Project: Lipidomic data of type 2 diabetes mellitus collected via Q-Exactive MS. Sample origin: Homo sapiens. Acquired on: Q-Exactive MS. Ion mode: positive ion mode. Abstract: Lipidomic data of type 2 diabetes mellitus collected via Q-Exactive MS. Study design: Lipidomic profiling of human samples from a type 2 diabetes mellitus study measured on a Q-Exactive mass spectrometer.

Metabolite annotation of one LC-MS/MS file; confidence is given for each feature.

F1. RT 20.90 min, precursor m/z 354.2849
57.071 | 3; 59.050 | 22 C3H7O+; 80.948 | 2; 83.086 | 2; 87.045 | 11 C4H7O2+; 89.060 | 2; 101.096 | 4; 103.076 | 100 C5H11O2+; 104.079 | 2; 119.070 | 4; 163.133 | 2; 175.132 | 7 C9H19O3+; 238.999 | 2; 325.153 | 2; 354.284 | 3 precursor
Call: Ion C17H40NO6+, likely [M+NH4]+ of C17H36O6; structure open. (p = 0.95).
Ranked candidates for C17H36O6 [M+NH4]+: 0.42 CCCCOCCOCCOCOCCOCCOCCCC; 0.58 not listed

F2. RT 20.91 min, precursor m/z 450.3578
57.071 | 10 C4H9+; 58.074 | 1; 59.061 | 50; 60.082 | 100; 62.982 | 1; 71.086 | 15 C5H11+; 72.090 | 2; 73.029 | 2; 85.102 | 12 C6H13+; 86.105 | 2; 89.060 | 2; 106.048 | 1; 149.023 | 27 C8H5O3+; 150.027 | 11; 151.029 | 1; 167.033 | 4 C8H7O4+; 195.122 | 1; 253.239 | 1
Call: The ion is C27H48NO4+. This ion alone may not settle the call. (p = 0.91)

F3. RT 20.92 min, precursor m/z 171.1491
55.055 | 5 C4H7+; 59.061 | 1; 68.050 | 3; 70.066 | 7 C4H8N+; 72.045 | 60 C3H6NO+; 72.081 | 1; 83.086 | 17 C6H11+; 84.081 | 2; 89.071 | 79 C3H9N2O+; 90.075 | 1; 109.101 | 1; 110.097 | 3; 111.092 | 20 C6H11N2+; 112.075 | 1; 112.095 | 3; 112.112 | 2; 171.149 | 100 precursor
Call: Ion C9H19N2O+, likely [M+H]+ of C9H18N2O; structure open. (p = 0.92).
Ranked candidates for C9H18N2O [M+H]+: 0.28 3-Cyclohexyl-1,1-dimethylurea, CN(C)C(=O)NC1CCCCC1; 0.72 not listed

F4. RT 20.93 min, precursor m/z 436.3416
57.071 | 9 C4H9+; 71.086 | 35 C5H11+; 73.029 | 11 C3H5O2+; 89.061 | 9; 99.103 | 6; 100.112 | 27; 119.136 | 6; 120.139 | 7; 149.023 | 100 C8H5O3+; 167.033 | 10 C8H7O4+; 241.897 | 8; 306.690 | 7; 376.259 | 34; 391.342 | 11; 409.247 | 7
Call: The ion is C26H46NO4+. Likely class: Benzene and substituted derivatives. (p = 0.99)

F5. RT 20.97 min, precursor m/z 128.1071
55.055 | 1; 56.050 | 1; 58.066 | 6 C3H8N+; 59.061 | 3; 60.045 | 1; 69.034 | 6 C4H5O+; 69.070 | 2; 70.066 | 80 C4H8N+; 71.050 | 2; 81.070 | 7 C6H9+; 82.066 | 6 C5H8N+; 83.061 | 2; 83.086 | 12 C6H11+; 84.081 | 13 C5H10N+; 85.065 | 1; 85.076 | 1; 86.060 | 7 C4H8NO+; 88.076 | 2; 92.022 | 10; 95.934 | 2; 99.081 | 3 C6H11O+; 109.065 | 3; 109.084 | 2; 110.097 | 12 C7H12N+; 110.103 | 2; 111.092 | 8; 114.883 | 1; 128.107 | 100 precursor
Call: The ion is C7H14NO+. (p = 0.99)

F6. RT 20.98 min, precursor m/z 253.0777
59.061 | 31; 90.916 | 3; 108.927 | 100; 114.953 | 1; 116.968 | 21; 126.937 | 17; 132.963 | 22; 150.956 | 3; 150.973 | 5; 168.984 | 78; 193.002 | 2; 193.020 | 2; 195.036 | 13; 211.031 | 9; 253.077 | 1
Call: Not annotated.

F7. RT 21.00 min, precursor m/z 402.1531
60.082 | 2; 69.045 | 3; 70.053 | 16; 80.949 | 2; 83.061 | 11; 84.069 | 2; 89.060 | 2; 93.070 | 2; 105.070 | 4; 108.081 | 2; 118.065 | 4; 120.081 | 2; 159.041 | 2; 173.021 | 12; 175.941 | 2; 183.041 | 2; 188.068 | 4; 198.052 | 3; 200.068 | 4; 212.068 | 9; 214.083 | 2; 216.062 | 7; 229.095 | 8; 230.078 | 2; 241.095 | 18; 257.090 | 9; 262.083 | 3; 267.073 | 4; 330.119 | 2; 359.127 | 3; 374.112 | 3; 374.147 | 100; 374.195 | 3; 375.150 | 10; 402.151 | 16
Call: No confident match or formula.

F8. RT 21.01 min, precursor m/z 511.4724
57.071 | 87 C4H9+; 58.074 | 3; 69.070 | 3; 71.086 | 100 C5H11+; 73.029 | 10 C3H5O2+; 80.948 | 3; 83.050 | 7 C5H7O+; 85.102 | 81 C6H13+; 89.060 | 6; 92.020 | 12; 94.005 | 2; 99.117 | 10 C7H15+; 101.060 | 42 C5H9O2+; 111.044 | 47 C6H7O2+; 111.117 | 3; 113.133 | 6 C8H17+; 127.148 | 3; 129.055 | 52 C6H9O3+; 133.086 | 3; 147.065 | 17 C6H11O4+; 155.052 | 2; 239.000 | 21; 239.259 | 3; 311.258 | 35; 329.268 | 5; 349.311 | 3; 380.333 | 3; 432.143 | 3; 460.491 | 3; 469.328 | 28; 470.333 | 13
Call: The ion is C32H63O4+. (p = 0.99)
